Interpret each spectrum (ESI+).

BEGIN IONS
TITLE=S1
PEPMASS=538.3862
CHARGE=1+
397.367 999 C25H49O3+
398.366 226
366.371 183 C24H48NO+
155.009 116
536.572 102
367.383 91
399.367 84
109.102 61 C8H13+
98.985 60
137.135 59
END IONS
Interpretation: [M+H]+ of LPE 22:0, C27H56NO7P (rule-based lipid annotation). It comes off at 8.0 min.

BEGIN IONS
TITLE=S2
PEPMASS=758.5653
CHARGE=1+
184.071 999
185.076 210
466.530 202
689.614 123
133.087 113
281.318 111 C20H41+
688.622 98
263.164 92 C16H23O3+
210.104 91
528.521 90
END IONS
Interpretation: Fragments are those of a phosphatidylcholine. Mass fits PC 34:2, C42H80NO8P, as [M+H]+. Only the total of carbons and double bonds is known. It comes off at 11.9 min.

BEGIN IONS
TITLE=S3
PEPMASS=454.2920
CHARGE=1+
313.271 999 C19H37O3+
314.276 245
282.281 191
173.019 112
314.308 102
373.232 101 C16H38O7P+ (loss of C5H7N)
383.293 101 C19H44O5P+ (loss of C2HNO2)
109.106 87
140.072 86
95.085 85 C7H11+
END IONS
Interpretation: The ion is C21H45NO7P+. Likely class: Glycerophospholipids. Confidence 0.92. It comes off at 5.9 min.

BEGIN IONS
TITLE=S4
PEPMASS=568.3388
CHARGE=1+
184.073 999
104.106 210 C5H14NO+
437.191 185
245.205 127
102.068 101
373.181 93
473.298 93
303.124 90
105.110 89
155.010 87 C3H8O5P+
END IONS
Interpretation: [M+H]+ of LPC 22:6, C30H50NO7P (rule-based lipid annotation). It comes off at 5.8 min.

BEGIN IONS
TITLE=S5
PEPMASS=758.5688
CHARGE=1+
184.073 999
480.547 165 C33H70N+
522.598 116 C36H76N+
360.026 97
508.531 96
756.563 95
252.723 92
197.167 89
240.097 87
275.159 86
END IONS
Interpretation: PC 34:2, C42H80NO8P, [M+H]+; phosphatidylcholine by its class-specific fragments. It comes off at 12.6 min.

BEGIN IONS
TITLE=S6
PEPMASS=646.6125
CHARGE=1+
264.268 999 C18H34N+
265.268 305
262.257 238
282.279 236 C18H36NO+
644.592 187
97.100 175
213.073 165
139.151 139
253.068 135
182.063 130
END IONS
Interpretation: Cer 18:1;O2/24:2, C42H79NO3, [M+H]+; ceramide by its class-specific fragments. It comes off at 10.0 min.

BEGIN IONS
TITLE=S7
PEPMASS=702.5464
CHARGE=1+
184.073 999
339.288 596 C21H39O3+
340.291 164
266.281 144
561.520 108 C37H69O3+
185.081 98 C9H13O4+
364.259 94 C18H39NO4P+
311.262 79
508.578 78 C35H74N+
121.101 75 C9H13+
END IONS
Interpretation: Precursor ion composition C39H77NO7P+; no structure assigned. It comes off at 11.4 min.

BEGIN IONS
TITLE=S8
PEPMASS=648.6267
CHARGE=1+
264.267 999 C18H34N+
646.626 316
630.629 178
265.269 138
282.314 123 C19H40N+
282.280 122 C18H36NO+
648.625 121 C42H82NO3+ precursor
252.268 114 C17H34N+
266.270 91
284.299 89
END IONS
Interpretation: [M+H]+ of Cer 18:1;O2/24:1, C42H81NO3 (rule-based lipid annotation). It comes off at 12.3 min.

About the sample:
Species named by the depositors: Pseudomonas aeruginosa group
Mass spectrometer: maXis
Sample: setting: pH 85; material: sputum culture in artificial CF medium
Title: WinCF pH Experiments
Accession: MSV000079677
